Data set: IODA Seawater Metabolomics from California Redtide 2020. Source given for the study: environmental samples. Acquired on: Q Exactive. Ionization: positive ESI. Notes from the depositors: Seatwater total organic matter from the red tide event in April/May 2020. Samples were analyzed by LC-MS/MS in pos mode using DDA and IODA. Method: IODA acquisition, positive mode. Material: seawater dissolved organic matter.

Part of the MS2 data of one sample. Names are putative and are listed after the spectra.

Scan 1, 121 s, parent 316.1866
203.1026 (100, C8H15N2O4+ (loss of C6H11NO)), 86.0970 (52, C5H12N+), 116.0709 (39, C5H10NO2+), 173.1285 (28, C8H17N2O2+ (loss of C6H9NO3)), 316.1872 (17, C14H26N3O5+ precursor), 183.1492 (17, C10H19N2O+ (loss of C4H7NO4)), 84.0814 (16, C5H10N+), 129.1024 (15, C6H13N2O+ (loss of C8H13NO4)), 211.1440 (14, C11H19N2O2+ (loss of C3H7NO3)), 84.0450 (8, C4H6NO+), 201.1234 (8, C9H17N2O3+ (loss of C5H9NO2)), 200.1276 (5, C10H18NO3+ (loss of C4H8N2O2)), 101.0713 (4, C4H9N2O+), 185.0918 (4, C8H13N2O3+ (loss of C6H13NO2))
Scan 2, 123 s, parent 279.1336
136.0757 (100, C8H10NO+ (loss of C6H9NO3)), 116.0708 (98, C5H10NO2+ (loss of C9H9NO2)), 132.0656 (31, C5H10NO3+ (loss of C9H9NO)), 279.1333 (31, C14H19N2O4+ precursor), 120.0809 (29, C8H10N+ (loss of C6H9NO4)), 215.1389 (9), 86.0970 (9, C5H12N+ (loss of C9H7NO4)), 119.0494 (8, C8H7O+ (loss of C6H12N2O3)), 91.0547 (8, C7H7+ (loss of C7H12N2O4)), 84.0813 (6, C5H10N+ (loss of C9H9NO4)), 86.0606 (5, C4H8NO+ (loss of C10H11NO3)), 262.1070 (5, C14H16NO4+ (loss of NH3)), 114.0552 (5, C5H8NO2+ (loss of C9H11NO2)), 129.1023 (5, C6H13N2O+ (loss of C8H6O3))
Scan 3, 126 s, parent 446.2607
86.0970 (100, C5H12N+), 185.1648 (66, C10H21N2O+), 213.1597 (24, C11H21N2O2+), 270.1810 (21, C13H24N3O3+ (loss of C6H12N2O4)), 129.0660 (17, C5H9N2O2+), 216.0979 (17, C8H14N3O4+), 101.0713 (15, C4H9N2O+), 129.1024 (10, C6H13N2O+), 242.1498 (10, C11H20N3O3+), 106.0502 (8, C3H8NO3+), 171.1128 (8, C8H15N2O2+), 341.2183 (8, C16H29N4O4+ (loss of C3H7NO3)), 313.2229 (7, C15H29N4O3+ (loss of C4H7NO4)), 84.0450 (6, C4H6NO+)

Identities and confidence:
1 (316.1866): Ion C14H26N3O5+, likely [M+H]+ of C14H25N3O5; structure open. Likely class: Polypeptides.
2 (279.1336): Ion C14H19N2O4+, likely [M+H]+ of C14H18N2O4; structure open. Likely class: Carboxylic acids and derivatives.
Possible structures for C14H18N2O4 [M+H]+ (probability): tyrosyl-proline, NC(Cc1ccc(O)cc1)C(=O)N1CCCC1C(=O)O (0.13); NC(Cc1ccccc1)C(=O)N1CC(O)CC1C(=O)O (0.11); other (0.76)
3 (446.2607): Ion C19H36N5O7+, likely [M+H]+ of C19H35N5O7; structure open. Likely class: Polypeptides.
